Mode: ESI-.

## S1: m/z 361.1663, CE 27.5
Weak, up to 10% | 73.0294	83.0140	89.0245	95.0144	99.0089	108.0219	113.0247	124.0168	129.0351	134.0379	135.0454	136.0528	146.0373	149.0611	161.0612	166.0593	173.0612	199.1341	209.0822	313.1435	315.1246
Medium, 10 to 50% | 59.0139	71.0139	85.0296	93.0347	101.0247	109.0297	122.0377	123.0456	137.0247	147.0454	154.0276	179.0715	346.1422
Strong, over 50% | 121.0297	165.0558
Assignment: Secoisolariciresinol, C20H26O6, [M-H]-, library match (level 2). SMILES COc1cc(CC(CO)C(CO)Cc2ccc(O)c(OC)c2)ccc1O. Compound class: Lignans, neolignans and related compounds > Dibenzylbutane lignans.
Assigned peaks: 93.0347 = C6H5O-; 109.0297 = C6H5O2-; 121.0297 = C7H5O2-; 122.0377 = C7H6O2-•; 123.0456 = C7H7O2-; 129.0351 = C9H5O-; 135.0454 = C8H7O2-; 137.0247 = C7H5O3-; 147.0454 = C9H7O2-; 149.0611 = C9H9O2-; 161.0612 = C10H9O2-; 165.0558 = C9H9O3-; 173.0612 = C11H9O2-; 179.0715 = C10H11O3-; 209.0822 = C11H13O4-; 315.1246 = C18H19O5- loss of C2H6O; 346.1422 = C19H22O6-•

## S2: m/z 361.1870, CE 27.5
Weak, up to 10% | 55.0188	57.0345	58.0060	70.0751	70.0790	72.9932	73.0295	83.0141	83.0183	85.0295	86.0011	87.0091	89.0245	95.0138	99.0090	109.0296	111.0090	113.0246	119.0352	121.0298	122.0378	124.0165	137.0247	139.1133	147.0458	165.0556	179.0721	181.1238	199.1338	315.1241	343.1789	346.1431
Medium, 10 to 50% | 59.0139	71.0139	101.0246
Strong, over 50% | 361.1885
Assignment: Ion C17H29O8-, likely [M-H]- of C17H30O8; structure open.
Assigned peaks: 55.0188 = C3H3O-; 57.0345 = C3H5O-; 59.0139 = C2H3O2-; 71.0139 = C3H3O2-; 72.9932 = C2HO3-; 73.0295 = C3H5O2-; 83.0141 = C4H3O2-; 85.0295 = C4H5O2-; 89.0245 = C3H5O3-; 95.0138 = C5H3O2-; 99.0090 = C4H3O3-; 101.0246 = C4H5O3-; 109.0296 = C6H5O2-; 111.0090 = C5H3O3-; 113.0246 = C5H5O3-; 119.0352 = C4H7O4-; 121.0298 = C7H5O2-; 122.0378 = C7H6O2-•; 137.0247 = C7H5O3-; 147.0458 = C9H7O2-; 165.0556 = C9H9O3-; 179.0721 = C10H11O3-; 181.1238 = C11H17O2-; 199.1338 = C11H19O3-; 361.1885 = precursor

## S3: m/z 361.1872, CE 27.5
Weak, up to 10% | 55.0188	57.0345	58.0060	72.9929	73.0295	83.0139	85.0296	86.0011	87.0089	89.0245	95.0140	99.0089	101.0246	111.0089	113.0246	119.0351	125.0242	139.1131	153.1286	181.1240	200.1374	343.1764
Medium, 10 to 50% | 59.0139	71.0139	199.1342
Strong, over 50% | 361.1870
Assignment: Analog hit: 2-(6-hydroxy-2,6-dimethylocta-2,7-dienoxy)-6-(hydroxymethyl)oxane-3,4,5-triol | C=CC(C)(O)CCC=C(C)COC1OC(CO)C(O)C(O)C1O | [M-H]- | delta +30.0106 | +CH2O. 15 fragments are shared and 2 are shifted. Ion C17H29O8-, neutral C17H30O8. Treat the relationship as a lead only.
Assigned peaks: 55.0188 = C3H3O-; 57.0345 = C3H5O-; 59.0139 = C2H3O2-; 71.0139 = C3H3O2-; 72.9929 = C2HO3-; 73.0295 = C3H5O2-; 83.0139 = C4H3O2-; 85.0296 = C4H5O2-; 87.0089 = C3H3O3-; 89.0245 = C3H5O3-; 95.0140 = C5H3O2-; 99.0089 = C4H3O3-; 101.0246 = C4H5O3-; 113.0246 = C5H5O3-; 119.0351 = C4H7O4-; 125.0242 = C6H5O3-; 181.1240 = C11H17O2-; 199.1342 = C11H19O3-; 361.1870 = precursor

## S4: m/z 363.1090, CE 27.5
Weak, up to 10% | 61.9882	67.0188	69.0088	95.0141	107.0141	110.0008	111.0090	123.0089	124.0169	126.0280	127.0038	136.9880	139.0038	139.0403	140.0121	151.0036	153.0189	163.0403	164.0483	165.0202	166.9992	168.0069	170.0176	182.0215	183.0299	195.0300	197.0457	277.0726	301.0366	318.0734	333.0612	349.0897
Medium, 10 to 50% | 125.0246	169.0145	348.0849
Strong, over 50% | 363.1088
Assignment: Ion C18H19O8-, likely [M-H]- of C18H20O8; structure open. Class: Benzene and substituted derivatives.
Assigned peaks: 95.0141 = C5H3O2-; 111.0090 = C5H3O3-; 125.0246 = C6H5O3-; 127.0038 = C5H3O4-; 139.0403 = C7H7O3-; 140.0121 = C6H4O4-•; 168.0069 = C7H4O5-•; 169.0145 = C7H5O5-; 183.0299 = C8H7O5-; 195.0300 = C9H7O5-; 333.0612 = C16H13O8- loss of C2H6; 348.0849 = C17H16O8-•; 363.1088 = precursor
Candidates for C18H20O8 [M-H]-, with the chance of each: 0.19 COc1cc(CCCOC(=O)c2cc(O)c(O)c(O)c2)cc(OC)c1O (in silico); 0.81 other

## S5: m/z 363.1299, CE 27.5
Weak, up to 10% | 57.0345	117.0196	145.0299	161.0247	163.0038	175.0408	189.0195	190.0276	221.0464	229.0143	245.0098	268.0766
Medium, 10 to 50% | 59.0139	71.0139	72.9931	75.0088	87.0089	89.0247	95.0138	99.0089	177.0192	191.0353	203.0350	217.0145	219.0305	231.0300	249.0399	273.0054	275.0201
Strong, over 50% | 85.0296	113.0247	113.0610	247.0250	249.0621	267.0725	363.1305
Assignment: The ion is C15H23O10-.
Assigned peaks: 57.0345 = C3H5O-; 59.0139 = C2H3O2-; 71.0139 = C3H3O2-; 72.9931 = C2HO3-; 75.0088 = C2H3O3-; 85.0296 = C4H5O2-; 87.0089 = C3H3O3-; 89.0247 = C3H5O3-; 95.0138 = C5H3O2-; 99.0089 = C4H3O3-; 113.0247 = C5H5O3-; 113.0610 = C6H9O2-; 117.0196 = C4H5O4-; 145.0299 = C9H5O2-; 161.0247 = C9H5O3-; 175.0408 = C10H7O3-; 177.0192 = C9H5O4-; 191.0353 = C10H7O4-; 231.0300 = C12H7O5-; 247.0250 = C12H7O6-; 249.0399 = C12H9O6-; 249.0621 = C9H13O8-; 267.0725 = C9H15O9- loss of C6H8O; 363.1305 = precursor

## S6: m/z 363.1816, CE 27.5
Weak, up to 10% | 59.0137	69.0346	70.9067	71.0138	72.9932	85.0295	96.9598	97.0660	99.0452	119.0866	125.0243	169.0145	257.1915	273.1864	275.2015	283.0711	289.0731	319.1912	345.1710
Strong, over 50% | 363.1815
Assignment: Ion C20H27O6-, likely [M-H]- of C20H28O6; structure open.
Assigned peaks: 59.0137 = C2H3O2-; 69.0346 = C4H5O-; 71.0138 = C3H3O2-; 72.9932 = C2HO3-; 85.0295 = C4H5O2-; 97.0660 = C6H9O-; 99.0452 = C5H7O2-; 119.0866 = C9H11-; 125.0243 = C6H5O3-; 169.0145 = C7H5O5-; 257.1915 = C18H25O-; 273.1864 = C18H25O2- loss of C2H2O4; 275.2015 = C18H27O2- loss of C2O4; 319.1912 = C19H27O4- loss of CO2; 345.1710 = C20H25O5- loss of H2O; 363.1815 = precursor

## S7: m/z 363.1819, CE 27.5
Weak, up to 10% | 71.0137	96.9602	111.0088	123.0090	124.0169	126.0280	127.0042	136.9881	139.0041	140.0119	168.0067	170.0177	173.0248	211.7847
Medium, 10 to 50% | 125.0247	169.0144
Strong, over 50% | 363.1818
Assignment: Ion C20H27O6-, likely [M-H]- of C20H28O6; structure open.
Assigned peaks: 71.0137 = C3H3O2-; 111.0088 = C5H3O3-; 125.0247 = C6H5O3-; 127.0042 = C5H3O4-; 140.0119 = C6H4O4-•; 168.0067 = C7H4O5-•; 169.0144 = C7H5O5-; 363.1818 = precursor

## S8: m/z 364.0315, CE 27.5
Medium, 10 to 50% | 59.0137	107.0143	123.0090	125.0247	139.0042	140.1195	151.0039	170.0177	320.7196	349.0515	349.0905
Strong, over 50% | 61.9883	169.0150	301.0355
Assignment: The ion is best explained as C15H10NO10-.
Assigned peaks: 59.0137 = C2H3O2-; 125.0247 = C6H5O3-; 169.0150 = C7H5O5-

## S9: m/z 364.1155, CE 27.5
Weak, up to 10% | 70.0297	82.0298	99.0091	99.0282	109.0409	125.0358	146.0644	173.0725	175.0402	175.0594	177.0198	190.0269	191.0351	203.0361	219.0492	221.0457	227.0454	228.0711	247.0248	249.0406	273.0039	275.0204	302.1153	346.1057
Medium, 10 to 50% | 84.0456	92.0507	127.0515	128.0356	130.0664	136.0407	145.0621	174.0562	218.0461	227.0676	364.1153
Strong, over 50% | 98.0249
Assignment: The ion is C16H18N3O7-. Class: Carboxylic acids and derivatives.
Assigned peaks: 84.0456 = C4H6NO-; 92.0507 = C6H6N-; 98.0249 = C4H4NO2-; 127.0515 = C5H7N2O2-; 128.0356 = C5H6NO3-; 130.0664 = C9H8N-; 136.0407 = C7H6NO2-; 145.0621 = C5H9N2O3-; 174.0562 = C10H8NO2-; 218.0461 = C11H8NO4-; 227.0676 = C9H11N2O5-; 247.0248 = C12H7O6-; 364.1153 = precursor

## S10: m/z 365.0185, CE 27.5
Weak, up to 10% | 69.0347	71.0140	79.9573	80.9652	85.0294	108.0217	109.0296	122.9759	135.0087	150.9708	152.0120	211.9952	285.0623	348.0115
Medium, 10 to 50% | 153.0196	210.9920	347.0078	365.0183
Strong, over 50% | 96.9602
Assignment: Ion C12H13O11S-, likely [M-H]- of C12H14O11S; structure open.
Assigned peaks: 96.9602 = HO4S-; 109.0296 = C6H5O2-; 122.9759 = C2H3O4S-; 150.9708 = C3H3O5S-; 153.0196 = C7H5O4-; 210.9920 = C5H7O7S-; 347.0078 = C12H11O10S- loss of H2O; 365.0183 = precursor
Candidates for C12H14O11S [M-H]-, with the chance of each: 0.15 O=C(O)c1cc(OC2OCC(OS(=O)(=O)O)C(O)C2O)ccc1O (in silico); 0.03 O=C(O)c1cc(OC2OCC(O)C(OS(=O)(=O)O)C2O)ccc1O (in silico); 0.82 other

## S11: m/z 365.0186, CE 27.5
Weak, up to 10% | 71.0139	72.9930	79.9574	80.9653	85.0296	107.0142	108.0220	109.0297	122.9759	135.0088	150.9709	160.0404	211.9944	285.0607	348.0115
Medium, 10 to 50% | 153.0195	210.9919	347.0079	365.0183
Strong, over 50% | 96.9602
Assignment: Ion C12H13O11S-, likely [M-H]- of C12H14O11S; structure open.
Assigned peaks: 96.9602 = HO4S-; 109.0297 = C6H5O2-; 122.9759 = C2H3O4S-; 150.9709 = C3H3O5S-; 153.0195 = C7H5O4-; 210.9919 = C5H7O7S-; 347.0079 = C12H11O10S- loss of H2O; 365.0183 = precursor
Candidates for C12H14O11S [M-H]-, with the chance of each: 0.15 O=C(O)c1cc(OC2OCC(OS(=O)(=O)O)C(O)C2O)ccc1O (in silico); 0.03 O=C(O)c1cc(OC2OCC(O)C(OS(=O)(=O)O)C2O)ccc1O (in silico); 0.82 other

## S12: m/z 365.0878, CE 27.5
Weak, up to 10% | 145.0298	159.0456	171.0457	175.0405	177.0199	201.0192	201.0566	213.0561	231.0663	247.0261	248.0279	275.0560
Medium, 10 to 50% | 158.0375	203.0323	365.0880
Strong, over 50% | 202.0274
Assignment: Neutral formula C17H18O9 ([M-H]-); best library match 1-hydroxy-4-[(2S,3R,4S,5S,6R)-3,4,5-trihydroxy-6-(hydroxymethyl)oxan-2-yl]oxynaphthalene-2-carboxylic acid, SMILES O=C(O)c1cc(OC2OC(CO)C(O)C(O)C2O)c2ccccc2c1O. No standard was run, so an isomer is possible. (Organic oxygen compounds / Organooxygen compounds).
Assigned peaks: 158.0375 = C10H6O2-•; 159.0456 = C10H7O2-; 171.0457 = C11H7O2-; 201.0566 = C12H9O3-; 202.0274 = C11H6O4-•; 213.0561 = C13H9O3-; 231.0663 = C13H11O4-; 365.0880 = precursor

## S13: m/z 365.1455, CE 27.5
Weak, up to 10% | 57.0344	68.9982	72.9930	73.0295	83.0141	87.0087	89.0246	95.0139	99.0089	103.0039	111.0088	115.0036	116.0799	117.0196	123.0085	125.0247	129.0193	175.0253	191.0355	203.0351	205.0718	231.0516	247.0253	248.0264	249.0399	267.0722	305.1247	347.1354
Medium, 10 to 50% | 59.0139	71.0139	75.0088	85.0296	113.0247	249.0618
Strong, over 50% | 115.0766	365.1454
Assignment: Ion C15H25O10-, likely [M-H]- of C15H26O10; structure open. Class: Fatty Acyls.
Assigned peaks: 59.0139 = C2H3O2-; 71.0139 = C3H3O2-; 72.9930 = C2HO3-; 75.0088 = C2H3O3-; 85.0296 = C4H5O2-; 87.0087 = C3H3O3-; 99.0089 = C4H3O3-; 113.0247 = C5H5O3-; 115.0766 = C6H11O2-; 249.0618 = C9H13O8-; 365.1454 = precursor

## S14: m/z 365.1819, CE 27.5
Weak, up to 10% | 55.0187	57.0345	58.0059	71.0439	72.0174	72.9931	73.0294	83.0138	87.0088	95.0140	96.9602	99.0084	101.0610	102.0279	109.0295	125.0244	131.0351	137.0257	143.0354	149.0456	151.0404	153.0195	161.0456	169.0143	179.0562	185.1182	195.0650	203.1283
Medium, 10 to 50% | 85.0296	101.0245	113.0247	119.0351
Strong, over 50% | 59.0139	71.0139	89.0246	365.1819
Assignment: The ion is C16H29O9-. Class: Fatty Acyls.
Assigned peaks: 59.0139 = C2H3O2-; 71.0139 = C3H3O2-; 72.9931 = C2HO3-; 85.0296 = C4H5O2-; 89.0246 = C3H5O3-; 95.0140 = C5H3O2-; 101.0245 = C4H5O3-; 113.0247 = C5H5O3-; 119.0351 = C4H7O4-; 125.0244 = C6H5O3-; 179.0562 = C6H11O6-; 185.1182 = C10H17O3-; 365.1819 = precursor

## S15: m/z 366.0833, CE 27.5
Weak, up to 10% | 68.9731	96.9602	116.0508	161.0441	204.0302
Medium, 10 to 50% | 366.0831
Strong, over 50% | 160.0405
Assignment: Ion C16H16NO9-, likely [M-H]- of C16H17NO9; structure open.
Assigned peaks: 160.0405 = C9H6NO2-; 204.0302 = C10H6NO4-; 366.0831 = precursor
Candidates for C16H17NO9 [M-H]-, with the chance of each: 0.35 Xanthurenate-8-O-glucoside, O=C(O)c1cc(O)c2cccc(OC3OC(CO)C(O)C(O)C3O)c2n1; 0.16 Zeanoside B, O=C(O)c1cc(=O)[nH]c2c(OC3OC(CO)C(O)C(O)C3O)cccc12; 0.03 O=C(O)c1cc(OC2OC(CO)C(O)C(O)C2O)nc2c(O)cccc12 (in silico); 0.46 other

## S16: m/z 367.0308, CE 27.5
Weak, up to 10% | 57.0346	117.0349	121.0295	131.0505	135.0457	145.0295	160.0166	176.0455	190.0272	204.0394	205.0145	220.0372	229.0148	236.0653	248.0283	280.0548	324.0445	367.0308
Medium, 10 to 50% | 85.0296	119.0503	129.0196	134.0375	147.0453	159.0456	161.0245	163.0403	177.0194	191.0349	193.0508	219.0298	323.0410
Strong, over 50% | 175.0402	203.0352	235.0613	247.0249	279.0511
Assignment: Ion C15H11O11-, likely [M-H]- of C15H12O11; structure open.
Assigned peaks: 57.0346 = C3H5O-; 85.0296 = C4H5O2-; 117.0349 = C8H5O-; 119.0503 = C8H7O-; 121.0295 = C7H5O2-; 129.0196 = C5H5O4-; 131.0505 = C9H7O-; 134.0375 = C8H6O2-•; 135.0457 = C8H7O2-; 145.0295 = C9H5O2-; 147.0453 = C9H7O2-; 159.0456 = C10H7O2-; 161.0245 = C9H5O3-; 163.0403 = C9H7O3-; 175.0402 = C10H7O3-; 177.0194 = C9H5O4-; 191.0349 = C10H7O4-; 203.0352 = C11H7O4-; 219.0298 = C11H7O5-; 235.0613 = C12H11O5-; 247.0249 = C12H7O6-; 279.0511 = C13H11O7- loss of C2O4; 323.0410 = C14H11O9- loss of CO2; 367.0308 = precursor
Candidates for C15H12O11 [M-H]-, with the chance of each: 0.09 COC(=O)C(=CC(=O)O)C1c2c(cc(O)c(O)c2O)C(=O)OC1C(=O)O (in silico); 0.03 COC(=O)C1OC(=O)c2cc(O)c(O)c(O)c2C1C(=CC(=O)O)C(=O)O (in silico); 0.88 other

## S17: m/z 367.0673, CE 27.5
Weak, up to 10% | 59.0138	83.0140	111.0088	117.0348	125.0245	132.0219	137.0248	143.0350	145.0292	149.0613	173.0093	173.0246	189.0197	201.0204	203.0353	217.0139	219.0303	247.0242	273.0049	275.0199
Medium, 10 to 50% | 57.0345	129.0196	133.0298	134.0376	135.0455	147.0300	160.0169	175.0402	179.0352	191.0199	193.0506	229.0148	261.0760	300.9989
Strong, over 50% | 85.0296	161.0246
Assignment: The ion is C16H15O10-.
Assigned peaks: 57.0345 = C3H5O-; 59.0138 = C2H3O2-; 83.0140 = C4H3O2-; 85.0296 = C4H5O2-; 111.0088 = C5H3O3-; 117.0348 = C8H5O-; 125.0245 = C6H5O3-; 129.0196 = C5H5O4-; 133.0298 = C8H5O2-; 134.0376 = C8H6O2-•; 135.0455 = C8H7O2-; 137.0248 = C7H5O3-; 143.0350 = C6H7O4-; 145.0292 = C9H5O2-; 147.0300 = C5H7O5-; 149.0613 = C9H9O2-; 161.0246 = C9H5O3-; 173.0093 = C6H5O6-; 175.0402 = C10H7O3-; 179.0352 = C9H7O4-; 191.0199 = C6H7O7-; 193.0506 = C10H9O4-; 203.0353 = C11H7O4-; 219.0303 = C11H7O5-; 247.0242 = C12H7O6-; 275.0199 = C13H7O7- loss of C3H8O3

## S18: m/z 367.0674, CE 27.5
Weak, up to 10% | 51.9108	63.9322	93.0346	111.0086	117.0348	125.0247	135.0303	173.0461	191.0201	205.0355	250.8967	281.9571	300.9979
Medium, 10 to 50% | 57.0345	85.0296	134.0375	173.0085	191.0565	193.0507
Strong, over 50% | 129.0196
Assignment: Ion C16H15O10-, likely [M-H]- of C16H16O10; structure open.
Assigned peaks: 57.0345 = C3H5O-; 85.0296 = C4H5O2-; 93.0346 = C6H5O-; 111.0086 = C5H3O3-; 125.0247 = C6H5O3-; 129.0196 = C5H5O4-; 134.0375 = C8H6O2-•; 173.0085 = C6H5O6-; 191.0201 = C6H7O7-; 193.0507 = C10H9O4-; 205.0355 = C7H9O7-
Candidates for C16H16O10 [M-H]-, with the chance of each: 0.16 COc1cc(C=CC(=O)OC(=O)CC(O)(CC(=O)O)C(=O)O)ccc1O; 0.08 COc1cc(C=CC(=O)OC(C(=O)O)C(CC(=O)O)C(=O)O)ccc1O (in silico); 0.05 COc1cc(C=CC(=O)OC(CC(=O)O)(CC(=O)O)C(=O)O)ccc1O (in silico); 0.71 other

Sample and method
Species named by the depositors: Persicaria chinensis
Acquired on: Q Exactive
Data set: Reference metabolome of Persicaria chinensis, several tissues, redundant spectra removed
